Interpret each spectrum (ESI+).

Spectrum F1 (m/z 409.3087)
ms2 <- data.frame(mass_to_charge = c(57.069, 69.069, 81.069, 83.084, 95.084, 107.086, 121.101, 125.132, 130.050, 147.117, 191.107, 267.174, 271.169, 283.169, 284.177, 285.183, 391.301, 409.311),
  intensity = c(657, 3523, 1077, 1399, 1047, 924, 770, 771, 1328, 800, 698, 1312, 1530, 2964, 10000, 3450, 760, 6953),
  ann = c("C4H9+", "C5H9+", NA, NA, NA, "C8H11+", NA, "C9H17+", NA, "C11H15+", "C12H15O2+", "C19H23O+", "C18H23O2+", "C19H23O2+", "C19H24O2+•", NA, "C28H39O+ (H2O lost)", "C28H41O2+ precursor"))
Annotation: Ion formula C28H41O2+; adduct and structure open. It comes off at 6.7 min.

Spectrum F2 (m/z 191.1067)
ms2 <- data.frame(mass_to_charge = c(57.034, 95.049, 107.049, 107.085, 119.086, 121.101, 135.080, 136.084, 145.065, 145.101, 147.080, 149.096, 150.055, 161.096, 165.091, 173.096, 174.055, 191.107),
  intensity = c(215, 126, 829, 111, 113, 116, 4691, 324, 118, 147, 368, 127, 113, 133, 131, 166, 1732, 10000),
  ann = c("C3H5O+", NA, "C7H7O+ (C5H8O lost)", NA, NA, NA, "C9H11O+ (C3H4O lost)", NA, NA, NA, "C10H11O+ (C2H4O lost)", NA, NA, NA, NA, NA, NA, "C12H15O2+ precursor"))
Annotation: Ion formula C12H15O2+; adduct and structure open. It comes off at 6.7 min.

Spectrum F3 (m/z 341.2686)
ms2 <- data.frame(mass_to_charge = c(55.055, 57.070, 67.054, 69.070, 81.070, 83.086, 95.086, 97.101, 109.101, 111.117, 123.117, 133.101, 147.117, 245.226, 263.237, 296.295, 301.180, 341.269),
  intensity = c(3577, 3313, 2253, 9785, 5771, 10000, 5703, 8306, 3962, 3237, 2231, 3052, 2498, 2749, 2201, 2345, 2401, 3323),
  ann = c("C4H7+", "C4H9+", "C5H7+", "C5H9+", "C6H9+", "C6H11+", "C7H11+", "C7H13+", "C8H13+", "C8H15+", "C9H15+", "C10H13+", "C11H15+", "C18H29+ (C2H8O4 lost)", "C18H31O+ (C2H6O3 lost)", NA, NA, "C20H37O4+ precursor"))
Annotation: Ion formula C20H37O4+; adduct and structure open. It comes off at 6.7 min.

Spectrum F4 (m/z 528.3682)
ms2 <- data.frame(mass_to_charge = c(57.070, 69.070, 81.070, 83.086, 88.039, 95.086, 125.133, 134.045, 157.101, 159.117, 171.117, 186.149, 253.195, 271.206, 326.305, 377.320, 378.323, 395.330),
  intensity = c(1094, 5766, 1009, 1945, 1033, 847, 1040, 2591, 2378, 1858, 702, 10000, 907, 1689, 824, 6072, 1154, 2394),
  ann = c("C4H9+", "C5H9+", "C6H9+", "C6H11+", "C3H6NO2+", "C7H11+", "C9H17+", "C4H8NO4+", "C12H13+", "C12H15+", "C13H15+", "C10H20NO2+", "C19H25+", "C19H27O+", "C20H40NO2+", "C28H41+", NA, "C28H43O+"))
Annotation: Tentative composition C32H50NO5+. Another ion of the same compound would help confirm this. It comes off at 6.7 min.

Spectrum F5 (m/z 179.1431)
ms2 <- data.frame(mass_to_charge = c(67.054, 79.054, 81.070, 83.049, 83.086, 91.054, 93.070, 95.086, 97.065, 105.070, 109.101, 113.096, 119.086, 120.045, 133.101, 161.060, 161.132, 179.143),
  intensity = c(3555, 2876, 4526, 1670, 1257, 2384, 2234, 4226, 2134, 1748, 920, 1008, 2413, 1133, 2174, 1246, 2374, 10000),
  ann = c("C5H7+", "C6H7+", "C6H9+ (C6H10O lost)", "C5H7O+ (C7H12 lost)", "C6H11+ (C6H8O lost)", "C7H7+ (C5H12O lost)", "C7H9+ (C5H10O lost)", "C7H11+ (C5H8O lost)", "C6H9O+ (C6H10 lost)", "C8H9+ (C4H10O lost)", "C8H13+ (C4H6O lost)", "C7H13O+ (C5H6 lost)", "C9H11+ (C3H8O lost)", NA, "C10H13+ (C2H6O lost)", NA, "C12H17+ (H2O lost)", "C12H19O+ precursor"))
Annotation: Ion formula C12H19O+; adduct and structure open. It comes off at 6.7 min.

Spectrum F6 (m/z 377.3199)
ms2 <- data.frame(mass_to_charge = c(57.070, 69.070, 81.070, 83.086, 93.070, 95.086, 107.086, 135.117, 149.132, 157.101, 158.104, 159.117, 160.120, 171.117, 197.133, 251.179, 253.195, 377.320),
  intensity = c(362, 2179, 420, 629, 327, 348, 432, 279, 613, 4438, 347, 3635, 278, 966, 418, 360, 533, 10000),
  ann = c("C4H9+", "C5H9+", "C6H9+", "C6H11+", "C7H9+", "C7H11+", "C8H11+", "C10H15+", "C11H17+", "C12H13+", NA, "C12H15+", NA, "C13H15+", "C15H17+", "C19H23+", "C19H25+", "C28H41+ precursor"))
Annotation: Ion formula C28H41+; adduct and structure open. It comes off at 6.7 min.
Possible structures for C28H44O2 [M+H-2H2O]+ (probability): 0.06 CC1=C(C=CC2=CCCC3(C)C2CCC3C(C)C=CC(C)C(C)C)CC(O)CC1O | 0.05 CC(C)C(C)C=CC(C)C1CCC2C3=C(CCC21C)C1(C)CCC(O)CC1(O)C=C3 (in silico) | 0.89 not listed

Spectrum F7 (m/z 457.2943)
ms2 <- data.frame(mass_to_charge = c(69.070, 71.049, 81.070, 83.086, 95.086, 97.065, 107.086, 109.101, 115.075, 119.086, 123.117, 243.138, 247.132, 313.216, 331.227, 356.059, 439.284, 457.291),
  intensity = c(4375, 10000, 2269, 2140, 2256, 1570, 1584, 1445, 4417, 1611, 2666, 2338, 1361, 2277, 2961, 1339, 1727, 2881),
  ann = c("C5H9+", "C4H7O+", "C6H9+", "C6H11+", "C7H11+", "C6H9O+", "C8H11+", "C8H13+", "C6H11O2+", "C9H11+", "C9H15+", "C16H19O2+", "C15H19O3+", "C21H29O2+", "C21H31O3+", NA, "C28H39O4+ (H2O lost)", "C28H41O5+ precursor"))
Annotation: Tentative composition C28H41O5+. It comes off at 6.7 min.

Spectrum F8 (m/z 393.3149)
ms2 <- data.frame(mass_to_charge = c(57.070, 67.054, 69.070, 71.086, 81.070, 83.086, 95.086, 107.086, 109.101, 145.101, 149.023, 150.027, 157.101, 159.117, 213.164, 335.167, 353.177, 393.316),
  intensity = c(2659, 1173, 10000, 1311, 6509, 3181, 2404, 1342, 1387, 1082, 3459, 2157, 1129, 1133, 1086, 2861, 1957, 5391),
  ann = c("C4H9+", "C5H7+", "C5H9+", "C5H11+", "C6H9+", "C6H11+", "C7H11+", "C8H11+", "C8H13+", "C11H13+", NA, NA, "C12H13+", "C12H15+", "C16H21+", NA, NA, "C28H41O+ precursor"))
Annotation: Ion formula C28H41O+; adduct and structure open. Likely class: Steroids and steroid derivatives. It comes off at 6.7 min.
Possible structures for C28H44O3 [M+H-2H2O]+ (probability): 0.05 3beta,5alpha-dihydroxyergosta-7,22-dien-6-one, CC(C)C(C)C=CC(C)C1CCC2C3=CC(=O)C4(O)CC(O)CCC4(C)C3CCC21C | 0.05 CC(C)C(C)C=CC(C)C1CCC2C3=CC(O)C45CC(O)CCC4(C)C3(CCC21C)O5 | 0.04 CC(C)C(C)C=CC(C)C1CCC2C3(O)C=CC4(O)CC(O)CCC4(C)C3=CCC12C | 0.86 not listed

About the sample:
Organism or sample type: Alternaria
Instrument: Q Exactive
Study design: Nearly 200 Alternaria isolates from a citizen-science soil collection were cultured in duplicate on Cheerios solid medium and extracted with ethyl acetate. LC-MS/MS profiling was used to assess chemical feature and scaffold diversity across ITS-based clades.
Extract: ethyl acetate
Method: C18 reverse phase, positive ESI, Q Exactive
Material: fungal culture extract
Time: 3 weeks
Study: Chemical and Genetic Fungal Diversity
Tags: LCMS, ALTERNARIA
Repository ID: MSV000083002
